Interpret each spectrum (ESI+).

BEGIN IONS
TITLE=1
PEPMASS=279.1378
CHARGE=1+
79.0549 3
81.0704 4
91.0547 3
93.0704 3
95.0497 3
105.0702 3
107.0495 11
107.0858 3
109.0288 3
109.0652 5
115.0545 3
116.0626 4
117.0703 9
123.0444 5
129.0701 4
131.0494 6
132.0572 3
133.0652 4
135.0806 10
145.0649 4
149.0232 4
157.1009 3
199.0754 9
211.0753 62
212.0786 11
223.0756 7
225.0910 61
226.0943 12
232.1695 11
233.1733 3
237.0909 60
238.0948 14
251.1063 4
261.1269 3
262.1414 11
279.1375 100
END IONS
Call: Ion formula C19H19O2+; adduct and structure open. RT = 187 s.
Fragment ions: m/z 79.0549 C6H7+; m/z 81.0704 C6H9+ (C13H10O2 lost); m/z 91.0547 C7H7+ (C12H12O2 lost); m/z 93.0704 C7H9+ (C12H10O2 lost); m/z 95.0497 C6H7O+ (C13H12O lost); m/z 105.0702 C8H9+ (C11H10O2 lost); m/z 107.0495 C7H7O+ (C12H12O lost); m/z 107.0858 C8H11+ (C11H8O2 lost); m/z 109.0288 C6H5O2+ (C13H14 lost); m/z 109.0652 C7H9O+ (C12H10O lost); m/z 115.0545 C9H7+ (C10H12O2 lost); m/z 117.0703 C9H9+ (C10H10O2 lost); m/z 123.0444 C7H7O2+ (C12H12 lost); m/z 129.0701 C10H9+ (C9H10O2 lost); m/z 131.0494 C9H7O+ (C10H12O lost); m/z 133.0652 C9H9O+ (C10H10O lost); m/z 135.0806 C9H11O+ (C10H8O lost); m/z 145.0649 C10H9O+ (C9H10O lost); m/z 157.1009 C12H13+ (C7H6O2 lost); m/z 199.0754 C13H11O2+ (C6H8 lost); m/z 211.0753 C14H11O2+ (C5H8 lost); m/z 223.0756 C15H11O2+ (C4H8 lost); m/z 225.0910 C15H13O2+ (C4H6 lost); m/z 237.0909 C16H13O2+ (C3H6 lost); m/z 251.1063 C17H15O2+ (C2H4 lost); m/z 261.1269 C19H17O+ (H2O lost); m/z 279.1375 C19H19O2+ precursor

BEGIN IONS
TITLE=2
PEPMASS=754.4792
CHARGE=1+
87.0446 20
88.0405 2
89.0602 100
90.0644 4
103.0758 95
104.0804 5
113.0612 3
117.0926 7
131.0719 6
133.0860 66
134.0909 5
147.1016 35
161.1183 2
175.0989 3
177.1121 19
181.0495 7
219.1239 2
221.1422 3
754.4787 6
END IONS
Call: Ion C33H72NO17+, likely [M+NH4]+ of C33H68O17; structure open. Likely class: Organooxygen compounds. RT = 174 s.
Fragment ions: m/z 87.0446 C4H7O2+; m/z 89.0602 C4H9O2+; m/z 103.0758 C5H11O2+; m/z 147.1016 C7H15O3+; m/z 177.1121 C8H17O4+; m/z 181.0495 C9H9O4+; m/z 754.4787 C33H72NO17+ precursor
Chance of each structure for C33H68O17 [M+NH4]+: 0.48 COCCOCCOCCOCCOCCOCCOCCOCCOCCOCCOCCOCCOCCOCCOCCOCCO; 0.52 other

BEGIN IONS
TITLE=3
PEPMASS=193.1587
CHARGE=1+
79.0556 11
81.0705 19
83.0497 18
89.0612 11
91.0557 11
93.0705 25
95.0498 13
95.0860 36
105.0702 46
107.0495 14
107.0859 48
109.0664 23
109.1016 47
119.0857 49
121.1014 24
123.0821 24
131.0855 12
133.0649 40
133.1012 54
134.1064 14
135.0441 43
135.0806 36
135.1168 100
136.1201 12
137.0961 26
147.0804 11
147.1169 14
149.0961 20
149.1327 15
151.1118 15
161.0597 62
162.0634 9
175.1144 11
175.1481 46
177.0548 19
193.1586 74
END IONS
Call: Ion formula C13H21O+; adduct and structure open. RT = 166 s.
Fragment ions: m/z 81.0705 C6H9+ (C7H12O lost); m/z 83.0497 C5H7O+ (C8H14 lost); m/z 93.0705 C7H9+ (C6H12O lost); m/z 95.0498 C6H7O+ (C7H14 lost); m/z 95.0860 C7H11+ (C6H10O lost); m/z 105.0702 C8H9+ (C5H12O lost); m/z 107.0495 C7H7O+ (C6H14 lost); m/z 107.0859 C8H11+ (C5H10O lost); m/z 109.1016 C8H13+ (C5H8O lost); m/z 119.0857 C9H11+ (C4H10O lost); m/z 121.1014 C9H13+ (C4H8O lost); m/z 131.0855 C10H11+ (C3H10O lost); m/z 135.0806 C9H11O+ (C4H10 lost); m/z 135.1168 C10H15+ (C3H6O lost); m/z 137.0961 C9H13O+ (C4H8 lost); m/z 147.1169 C11H15+ (C2H6O lost); m/z 149.0961 C10H13O+ (C3H8 lost); m/z 149.1327 C11H17+ (C2H4O lost); m/z 151.1118 C10H15O+ (C3H6 lost); m/z 175.1481 C13H19+ (H2O lost); m/z 193.1586 C13H21O+ precursor

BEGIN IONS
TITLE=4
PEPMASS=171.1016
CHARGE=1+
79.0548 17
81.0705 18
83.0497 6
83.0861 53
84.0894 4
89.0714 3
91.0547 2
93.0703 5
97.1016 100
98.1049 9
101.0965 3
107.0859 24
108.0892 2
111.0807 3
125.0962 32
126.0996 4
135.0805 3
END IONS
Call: Ion formula C9H15O3+; adduct and structure open. RT = 169 s.
Fragment ions: m/z 79.0548 C6H7+ (C3H8O3 lost); m/z 81.0705 C6H9+ (C3H6O3 lost); m/z 83.0497 C5H7O+ (C4H8O2 lost); m/z 83.0861 C6H11+ (C3H4O3 lost); m/z 93.0703 C7H9+ (C2H6O3 lost); m/z 97.1016 C7H13+ (C2H2O3 lost); m/z 107.0859 C8H11+ (CH2O2 + H2O lost); m/z 125.0962 C8H13O+ (CH2O2 lost)

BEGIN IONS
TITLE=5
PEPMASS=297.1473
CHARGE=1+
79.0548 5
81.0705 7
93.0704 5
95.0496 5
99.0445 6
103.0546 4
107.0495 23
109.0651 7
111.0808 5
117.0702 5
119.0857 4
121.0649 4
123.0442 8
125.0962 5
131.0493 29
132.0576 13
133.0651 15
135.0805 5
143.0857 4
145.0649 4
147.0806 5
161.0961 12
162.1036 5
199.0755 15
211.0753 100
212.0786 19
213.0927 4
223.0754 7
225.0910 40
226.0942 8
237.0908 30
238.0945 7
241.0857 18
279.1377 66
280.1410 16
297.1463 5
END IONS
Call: Ion C19H21O3+, likely [M+H]+ of C19H20O3; structure open. RT = 187 s.
Fragment ions: m/z 79.0548 C6H7+; m/z 81.0705 C6H9+; m/z 93.0704 C7H9+; m/z 95.0496 C6H7O+; m/z 99.0445 C5H7O2+ (C14H14O lost); m/z 107.0495 C7H7O+ (C12H14O2 lost); m/z 109.0651 C7H9O+ (C12H12O2 lost); m/z 111.0808 C7H11O+ (C12H10O2 lost); m/z 117.0702 C9H9+ (C10H12O3 lost); m/z 123.0442 C7H7O2+ (C12H14O lost); m/z 125.0962 C8H13O+ (C11H8O2 lost); m/z 131.0493 C9H7O+ (C10H14O2 lost); m/z 132.0576 C9H8O+•; m/z 133.0651 C9H9O+ (C10H12O2 lost); m/z 135.0805 C9H11O+ (C10H10O2 lost); m/z 145.0649 C10H9O+ (C9H12O2 lost); m/z 147.0806 C10H11O+ (C9H10O2 lost); m/z 161.0961 C11H13O+ (C8H8O2 lost); m/z 199.0755 C13H11O2+ (C6H10O lost); m/z 211.0753 C14H11O2+ (C5H10O lost); m/z 223.0754 C15H11O2+ (C4H10O lost); m/z 225.0910 C15H13O2+ (C4H8O lost); m/z 237.0908 C16H13O2+ (C3H8O lost); m/z 241.0857 C15H13O3+ (C4H8 lost); m/z 279.1377 C19H19O2+ (H2O lost); m/z 297.1463 C19H21O3+ precursor
Chance of each structure for C19H20O3 [M+H]+: 0.06 Acerogenin L, O=C1CCCCc2ccc(cc2)Oc2cc(ccc2O)CC1; 0.04 Oc1ccc2cc1Oc1ccc(cc1)CCC(O)CCC=C2 (in silico); 0.90 other

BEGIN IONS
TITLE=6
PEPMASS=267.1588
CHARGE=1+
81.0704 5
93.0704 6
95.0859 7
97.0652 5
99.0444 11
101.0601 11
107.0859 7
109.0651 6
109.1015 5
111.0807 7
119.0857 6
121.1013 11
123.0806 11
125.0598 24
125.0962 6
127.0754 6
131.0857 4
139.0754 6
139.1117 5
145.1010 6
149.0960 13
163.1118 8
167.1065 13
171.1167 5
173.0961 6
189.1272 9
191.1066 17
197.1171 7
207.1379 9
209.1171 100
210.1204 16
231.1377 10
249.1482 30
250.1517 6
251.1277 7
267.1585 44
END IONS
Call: Ion formula C15H23O4+; adduct and structure open. RT = 165 s.
Fragment ions: m/z 81.0704 C6H9+ (C9H14O4 lost); m/z 93.0704 C7H9+ (C8H14O4 lost); m/z 95.0859 C7H11+ (C8H12O4 lost); m/z 97.0652 C6H9O+ (C9H14O3 lost); m/z 99.0444 C5H7O2+ (C10H16O2 lost); m/z 101.0601 C5H9O2+ (C10H14O2 lost); m/z 107.0859 C8H11+ (C7H12O4 lost); m/z 109.0651 C7H9O+ (C8H14O3 lost); m/z 109.1015 C8H13+ (C7H10O4 lost); m/z 111.0807 C7H11O+ (C8H12O3 lost); m/z 119.0857 C9H11+ (C6H12O4 lost); m/z 121.1013 C9H13+ (C6H10O4 lost); m/z 123.0806 C8H11O+ (C7H12O3 lost); m/z 125.0598 C7H9O2+ (C8H14O2 lost); m/z 125.0962 C8H13O+ (C7H10O3 lost); m/z 127.0754 C7H11O2+ (C8H12O2 lost); m/z 131.0857 C10H11+ (C5H12O4 lost); m/z 139.0754 C8H11O2+ (C7H12O2 lost); m/z 139.1117 C9H15O+ (C6H8O3 lost); m/z 145.1010 C11H13+ (C4H10O4 lost); m/z 149.0960 C10H13O+ (C5H10O3 lost); m/z 163.1118 C11H15O+ (C4H8O3 lost); m/z 167.1065 C10H15O2+ (C5H8O2 lost); m/z 171.1167 C13H15+ (C2H8O4 lost); m/z 173.0961 C12H13O+ (C3H10O3 lost); m/z 189.1272 C13H17O+ (C2H6O3 lost); m/z 191.1066 C12H15O2+ (C3H8O2 lost); m/z 197.1171 C11H17O3+ (C4H6O lost); m/z 207.1379 C13H19O2+ (C2H4O2 lost); m/z 209.1171 C12H17O3+ (C3H6O lost); m/z 231.1377 C15H19O2+ (2 H2O lost); m/z 249.1482 C15H21O3+ (H2O lost); m/z 251.1277 C14H19O4+ (CH4 lost); m/z 267.1585 C15H23O4+ precursor

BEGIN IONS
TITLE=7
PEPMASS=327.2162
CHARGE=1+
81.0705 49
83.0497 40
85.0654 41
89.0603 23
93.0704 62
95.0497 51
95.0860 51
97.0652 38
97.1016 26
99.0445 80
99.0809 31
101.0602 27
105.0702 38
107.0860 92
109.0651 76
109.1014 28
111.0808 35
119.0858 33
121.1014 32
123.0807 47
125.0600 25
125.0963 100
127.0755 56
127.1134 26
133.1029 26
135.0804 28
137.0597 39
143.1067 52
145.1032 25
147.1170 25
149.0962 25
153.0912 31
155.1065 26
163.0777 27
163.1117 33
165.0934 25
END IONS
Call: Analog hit: FA 18:3;O2 | [M+H-H2O]+ | delta +34.0055 | +H2O2. That gives C18H31O5+. Treat the relationship as a lead only. RT = 183 s.
Fragment ions: m/z 81.0705 C6H9+; m/z 83.0497 C5H7O+; m/z 85.0654 C5H9O+; m/z 93.0704 C7H9+; m/z 95.0497 C6H7O+; m/z 95.0860 C7H11+; m/z 97.0652 C6H9O+; m/z 97.1016 C7H13+; m/z 101.0602 C5H9O2+; m/z 105.0702 C8H9+; m/z 107.0860 C8H11+; m/z 109.0651 C7H9O+; m/z 109.1014 C8H13+; m/z 111.0808 C7H11O+; m/z 119.0858 C9H11+; m/z 121.1014 C9H13+; m/z 123.0807 C8H11O+; m/z 125.0600 C7H9O2+; m/z 125.0963 C8H13O+; m/z 127.0755 C7H11O2+; m/z 135.0804 C9H11O+ (C9H20O4 lost); m/z 143.1067 C8H15O2+ (C10H16O3 lost); m/z 147.1170 C11H15+ (C7H16O5 lost); m/z 149.0962 C10H13O+ (C8H18O4 lost); m/z 153.0912 C9H13O2+ (C9H18O3 lost); m/z 155.1065 C9H15O2+ (C9H16O3 lost); m/z 163.1117 C11H15O+ (C7H16O4 lost)

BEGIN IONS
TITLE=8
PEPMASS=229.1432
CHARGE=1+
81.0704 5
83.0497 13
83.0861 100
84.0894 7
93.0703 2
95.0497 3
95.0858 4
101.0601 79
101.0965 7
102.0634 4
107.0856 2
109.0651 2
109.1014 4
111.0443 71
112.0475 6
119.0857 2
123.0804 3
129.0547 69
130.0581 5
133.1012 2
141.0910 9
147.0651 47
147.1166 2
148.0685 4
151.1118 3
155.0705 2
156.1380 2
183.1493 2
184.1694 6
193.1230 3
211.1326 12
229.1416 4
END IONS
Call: Ion C12H21O4+, likely [M+H]+ of C12H20O4; structure open. RT = 182 s.
Fragment ions: m/z 81.0704 C6H9+ (C6H12O4 lost); m/z 83.0497 C5H7O+ (C7H14O3 lost); m/z 83.0861 C6H11+ (C6H10O4 lost); m/z 101.0601 C5H9O2+ (C7H12O2 lost); m/z 101.0965 C6H13O+ (C6H8O3 lost); m/z 109.1014 C8H13+ (C4H8O4 lost); m/z 111.0443 C6H7O2+ (C6H14O2 lost); m/z 129.0547 C6H9O3+ (C6H12O lost); m/z 141.0910 C8H13O2+ (C4H8O2 lost); m/z 147.0651 C6H11O4+ (C6H10 lost); m/z 211.1326 C12H19O3+ (H2O lost); m/z 229.1416 C12H21O4+ precursor
Chance of each structure for C12H20O4 [M+H]+: 0.10 1,8-dioxacyclotetradecane-2,7-dione, O=C1CCCCC(=O)OCCCCCCO1; 0.07 2-pentyl-1,3-dioxonane-4,9-dione, CCCCCC1OC(=O)CCCCC(=O)O1; 0.83 other

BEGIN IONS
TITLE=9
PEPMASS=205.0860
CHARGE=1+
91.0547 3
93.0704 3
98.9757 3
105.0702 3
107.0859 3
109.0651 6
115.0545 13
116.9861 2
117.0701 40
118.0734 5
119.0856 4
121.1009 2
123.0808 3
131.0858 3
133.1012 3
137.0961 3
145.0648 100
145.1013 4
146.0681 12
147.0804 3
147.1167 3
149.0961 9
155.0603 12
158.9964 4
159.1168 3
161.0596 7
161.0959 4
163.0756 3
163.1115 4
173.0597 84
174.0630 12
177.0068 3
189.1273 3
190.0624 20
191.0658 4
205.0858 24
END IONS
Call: Ion formula C12H13O3+; adduct and structure open. RT = 163 s.
Fragment ions: m/z 109.0651 C7H9O+ (C5H4O2 lost); m/z 115.0545 C9H7+ (C3H6O3 lost); m/z 117.0701 C9H9+ (C3H4O3 lost); m/z 145.0648 C10H9O+ (C2H4O2 lost); m/z 149.0961 C10H13O+ (C2O2 lost); m/z 161.0596 C10H9O2+ (C2H4O lost); m/z 173.0597 C11H9O2+ (CH4O lost); m/z 190.0624 C11H10O3+•; m/z 205.0858 C12H13O3+ precursor

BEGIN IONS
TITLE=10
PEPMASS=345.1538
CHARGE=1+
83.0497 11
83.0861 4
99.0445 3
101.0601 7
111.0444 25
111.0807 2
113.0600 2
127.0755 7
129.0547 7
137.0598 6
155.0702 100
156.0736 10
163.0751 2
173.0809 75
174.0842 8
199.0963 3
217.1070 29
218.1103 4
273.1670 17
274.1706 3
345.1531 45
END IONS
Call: Ion formula C16H25O8+; adduct and structure open. RT = 179 s.
Fragment ions: m/z 83.0497 C5H7O+; m/z 101.0601 C5H9O2+; m/z 111.0444 C6H7O2+; m/z 127.0755 C7H11O2+; m/z 129.0547 C6H9O3+; m/z 137.0598 C8H9O2+; m/z 155.0702 C8H11O3+ (C8H14O5 lost); m/z 173.0809 C8H13O4+ (C8H12O4 lost); m/z 217.1070 C10H17O5+ (C6H8O3 lost); m/z 345.1531 C16H25O8+ precursor

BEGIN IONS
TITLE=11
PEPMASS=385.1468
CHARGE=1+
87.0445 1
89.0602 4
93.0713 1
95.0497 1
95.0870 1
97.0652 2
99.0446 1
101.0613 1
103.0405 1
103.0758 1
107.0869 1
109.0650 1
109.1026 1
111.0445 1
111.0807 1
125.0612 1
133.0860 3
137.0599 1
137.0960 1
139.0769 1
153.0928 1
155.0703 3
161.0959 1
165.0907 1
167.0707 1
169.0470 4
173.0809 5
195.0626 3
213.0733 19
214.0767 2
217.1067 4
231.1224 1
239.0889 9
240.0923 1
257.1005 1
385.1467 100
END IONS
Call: Ion C16H26NaO9+, likely [M+Na]+ of C16H26O9; structure open. RT = 180 s.
Fragment ions: m/z 87.0445 C4H7O2+; m/z 89.0602 C4H9O2+; m/z 95.0497 C6H7O+; m/z 97.0652 C6H9O+; m/z 99.0446 C5H7O2+; m/z 103.0758 C5H11O2+; m/z 109.0650 C7H9O+; m/z 111.0445 C6H7O2+; m/z 111.0807 C7H11O+; m/z 137.0599 C8H9O2+; m/z 137.0960 C9H13O+; m/z 155.0703 C8H11O3+; m/z 161.0959 C11H13O+; m/z 165.0907 C10H13O2+; m/z 167.0707 C9H11O3+; m/z 169.0470 C6H10NaO4+; m/z 173.0809 C8H13O4+; m/z 195.0626 C8H12NaO4+ (C8H14O5 lost); m/z 213.0733 C8H14NaO5+ (C8H12O4 lost); m/z 217.1067 C10H17O5+ (C6H9NaO4 lost); m/z 231.1224 C11H19O5+ (C5H7NaO4 lost); m/z 239.0889 C10H16NaO5+ (C6H10O4 lost); m/z 257.1005 C10H18NaO6+ (C6H8O3 lost); m/z 385.1467 C16H26NaO9+ precursor

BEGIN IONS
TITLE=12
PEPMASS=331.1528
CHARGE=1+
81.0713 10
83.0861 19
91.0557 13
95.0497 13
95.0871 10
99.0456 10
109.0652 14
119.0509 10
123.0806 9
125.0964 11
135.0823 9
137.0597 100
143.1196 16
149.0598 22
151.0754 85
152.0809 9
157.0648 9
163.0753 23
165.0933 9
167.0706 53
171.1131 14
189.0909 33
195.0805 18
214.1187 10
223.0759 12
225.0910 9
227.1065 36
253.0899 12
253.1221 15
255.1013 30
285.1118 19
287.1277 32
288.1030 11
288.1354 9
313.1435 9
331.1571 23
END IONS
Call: Ion C19H23O5+, likely [M+H]+ of C19H22O5; structure open. RT = 185 s.
Fragment ions: m/z 83.0861 C6H11+; m/z 95.0497 C6H7O+; m/z 109.0652 C7H9O+; m/z 123.0806 C8H11O+; m/z 125.0964 C8H13O+; m/z 137.0597 C8H9O2+ (C11H14O3 lost); m/z 149.0598 C9H9O2+ (C10H14O3 lost); m/z 151.0754 C9H11O2+ (C10H12O3 lost); m/z 157.0648 C11H9O+ (C8H14O4 lost); m/z 163.0753 C10H11O2+ (C9H12O3 lost); m/z 167.0706 C9H11O3+ (C10H12O2 lost); m/z 189.0909 C12H13O2+ (C7H10O3 lost); m/z 195.0805 C14H11O+ (C5H12O4 lost); m/z 225.0910 C15H13O2+ (C4H10O3 lost); m/z 227.1065 C15H15O2+ (C4H8O3 lost); m/z 253.1221 C17H17O2+ (C2H6O3 lost); m/z 255.1013 C16H15O3+ (C3H8O2 lost); m/z 285.1118 C17H17O4+ (C2H6O lost); m/z 287.1277 C17H19O4+ (C2H4O lost); m/z 313.1435 C19H21O4+ (H2O lost); m/z 331.1571 C19H23O5+ precursor

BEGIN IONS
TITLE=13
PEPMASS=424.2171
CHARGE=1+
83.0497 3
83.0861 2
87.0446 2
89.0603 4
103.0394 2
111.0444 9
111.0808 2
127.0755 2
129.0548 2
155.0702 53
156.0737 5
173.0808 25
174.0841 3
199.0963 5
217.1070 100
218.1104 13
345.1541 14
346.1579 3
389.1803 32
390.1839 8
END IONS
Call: Ion C18H34NO10+, likely [M+NH4]+ of C18H30O10; structure open. RT = 182 s.
Fragment ions: m/z 89.0603 C4H9O2+; m/z 111.0444 C6H7O2+; m/z 155.0702 C8H11O3+; m/z 173.0808 C8H13O4+; m/z 199.0963 C10H15O4+; m/z 217.1070 C10H17O5+; m/z 345.1541 C16H25O8+ (C2H9NO2 lost); m/z 389.1803 C18H29O9+ (H2O + NH3 lost)
Chance of each structure for C18H30O10 [M+NH4]+: 0.47 O=C(CCCCC(=O)OCCOC(=O)CCCCC(=O)OCCO)OCCO; 0.06 O=C(O)CCCCC(=O)OCCOCCOCCOC(=O)CCCCC(=O)O; 0.47 other

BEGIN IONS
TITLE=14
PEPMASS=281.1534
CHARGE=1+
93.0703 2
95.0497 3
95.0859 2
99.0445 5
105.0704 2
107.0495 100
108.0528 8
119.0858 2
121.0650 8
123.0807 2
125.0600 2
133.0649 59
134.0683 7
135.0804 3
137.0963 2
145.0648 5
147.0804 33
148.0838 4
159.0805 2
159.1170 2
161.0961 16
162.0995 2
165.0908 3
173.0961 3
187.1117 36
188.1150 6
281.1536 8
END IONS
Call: Ion formula C19H21O2+; adduct and structure open. RT = 171 s.
Fragment ions: m/z 99.0445 C5H7O2+ (C14H14 lost); m/z 107.0495 C7H7O+ (C12H14O lost); m/z 121.0650 C8H9O+ (C11H12O lost); m/z 133.0649 C9H9O+ (C10H12O lost); m/z 145.0648 C10H9O+ (C9H12O lost); m/z 147.0804 C10H11O+ (C9H10O lost); m/z 161.0961 C11H13O+ (C8H8O lost); m/z 187.1117 C13H15O+ (C6H6O lost); m/z 281.1536 C19H21O2+ precursor

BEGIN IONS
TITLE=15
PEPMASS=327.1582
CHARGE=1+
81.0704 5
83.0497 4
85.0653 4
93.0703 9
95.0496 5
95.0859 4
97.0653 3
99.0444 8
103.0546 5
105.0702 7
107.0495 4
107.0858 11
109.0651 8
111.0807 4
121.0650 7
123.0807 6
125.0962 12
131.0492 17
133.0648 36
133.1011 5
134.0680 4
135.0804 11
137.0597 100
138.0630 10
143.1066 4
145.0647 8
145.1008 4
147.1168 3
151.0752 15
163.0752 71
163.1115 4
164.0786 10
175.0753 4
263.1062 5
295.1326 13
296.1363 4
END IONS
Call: Ion formula C20H23O4+; adduct and structure open. RT = 177 s.
Fragment ions: m/z 81.0704 C6H9+; m/z 93.0703 C7H9+; m/z 95.0496 C6H7O+; m/z 99.0444 C5H7O2+; m/z 103.0546 C8H7+; m/z 105.0702 C8H9+; m/z 107.0858 C8H11+; m/z 109.0651 C7H9O+; m/z 121.0650 C8H9O+; m/z 123.0807 C8H11O+; m/z 125.0962 C8H13O+; m/z 131.0492 C9H7O+ (C11H16O3 lost); m/z 133.0648 C9H9O+ (C11H14O3 lost); m/z 135.0804 C9H11O+ (C11H12O3 lost); m/z 137.0597 C8H9O2+ (C12H14O2 lost); m/z 143.1066 C8H15O2+ (C12H8O2 lost); m/z 145.0647 C10H9O+ (C10H14O3 lost); m/z 151.0752 C9H11O2+ (C11H12O2 lost); m/z 163.0752 C10H11O2+ (C10H12O2 lost); m/z 263.1062 C18H15O2+ (C2H8O2 lost); m/z 295.1326 C19H19O3+ (CH4O lost)

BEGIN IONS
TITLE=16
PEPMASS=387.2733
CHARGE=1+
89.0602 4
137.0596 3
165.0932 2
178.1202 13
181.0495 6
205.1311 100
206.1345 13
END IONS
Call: Ion formula C20H36N4NaO2+; adduct and structure open. RT = 177 s.
Fragment ions: m/z 178.1202 C9H17NNaO+; m/z 205.1311 C10H18N2NaO+ (C10H18N2O lost)

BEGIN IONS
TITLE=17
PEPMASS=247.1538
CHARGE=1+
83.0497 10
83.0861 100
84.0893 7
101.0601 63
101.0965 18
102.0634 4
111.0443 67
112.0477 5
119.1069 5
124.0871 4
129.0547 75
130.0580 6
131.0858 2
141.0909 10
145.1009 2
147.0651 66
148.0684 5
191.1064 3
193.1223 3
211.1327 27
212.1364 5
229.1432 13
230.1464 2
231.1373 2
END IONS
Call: Ion C12H23O5+, likely [M+H]+ of C12H22O5; structure open. RT = 180 s.
Fragment ions: m/z 83.0497 C5H7O+ (C7H16O4 lost); m/z 83.0861 C6H11+ (C6H12O5 lost); m/z 101.0601 C5H9O2+ (C7H14O3 lost); m/z 101.0965 C6H13O+ (C6H10O4 lost); m/z 111.0443 C6H7O2+ (C6H16O3 lost); m/z 119.1069 C6H15O2+ (C6H8O3 lost); m/z 129.0547 C6H9O3+ (C6H14O2 lost); m/z 141.0909 C8H13O2+ (C4H10O3 lost); m/z 147.0651 C6H11O4+ (C6H12O lost); m/z 211.1327 C12H19O3+ (2 H2O lost); m/z 229.1432 C12H21O4+ (H2O lost)
Chance of each structure for C12H22O5 [M+H]+: 0.06 6-(6-hydroxyhexoxy)-6-oxohexanoic acid, O=C(O)CCCCC(=O)OCCCCCCO (in silico); 0.06 6-(3-hydroxyhexoxy)-6-oxohexanoic acid, CCCC(O)CCOC(=O)CCCCC(=O)O; 0.04 6-(4-hydroxyhexoxy)-6-oxohexanoic acid, CCC(O)CCCOC(=O)CCCCC(=O)O; 0.04 6-(2-hydroxyhexoxy)-6-oxohexanoic acid, CCCCC(O)COC(=O)CCCCC(=O)O; 0.80 other

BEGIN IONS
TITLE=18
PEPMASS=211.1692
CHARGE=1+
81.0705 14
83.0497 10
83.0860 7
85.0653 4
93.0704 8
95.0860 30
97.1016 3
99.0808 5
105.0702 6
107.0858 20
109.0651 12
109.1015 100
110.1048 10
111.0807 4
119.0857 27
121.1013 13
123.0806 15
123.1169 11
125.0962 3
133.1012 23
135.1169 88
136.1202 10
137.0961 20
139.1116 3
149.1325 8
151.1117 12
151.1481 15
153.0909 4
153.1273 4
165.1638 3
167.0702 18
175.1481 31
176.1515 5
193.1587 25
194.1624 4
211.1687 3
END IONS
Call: Ion formula C13H23O2+; adduct and structure open. RT = 165 s.
Fragment ions: m/z 81.0705 C6H9+ (C7H14O2 lost); m/z 83.0497 C5H7O+ (C8H16O lost); m/z 83.0860 C6H11+ (C7H12O2 lost); m/z 93.0704 C7H9+ (C6H14O2 lost); m/z 95.0860 C7H11+ (C6H12O2 lost); m/z 99.0808 C6H11O+ (C7H12O lost); m/z 105.0702 C8H9+ (C5H14O2 lost); m/z 107.0858 C8H11+ (C5H12O2 lost); m/z 109.0651 C7H9O+ (C6H14O lost); m/z 109.1015 C8H13+ (C5H10O2 lost); m/z 111.0807 C7H11O+ (C6H12O lost); m/z 121.1013 C9H13+ (C4H10O2 lost); m/z 123.0806 C8H11O+ (C5H12O lost); m/z 123.1169 C9H15+ (C4H8O2 lost); m/z 135.1169 C10H15+ (C3H8O2 lost); m/z 137.0961 C9H13O+ (C4H10O lost); m/z 149.1325 C11H17+ (C2H6O2 lost); m/z 151.1117 C10H15O+ (C3H8O lost); m/z 151.1481 C11H19+ (C2H4O2 lost); m/z 175.1481 C13H19+ (2 H2O lost); m/z 193.1587 C13H21O+ (H2O lost); m/z 211.1687 C13H23O2+ precursor

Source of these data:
Source given for the study: environmental samples
MS platform: Q Exactive
Preparation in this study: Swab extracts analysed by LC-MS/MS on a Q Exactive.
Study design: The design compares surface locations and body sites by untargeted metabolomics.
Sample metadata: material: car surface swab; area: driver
Project: MS Human habitat Group 3
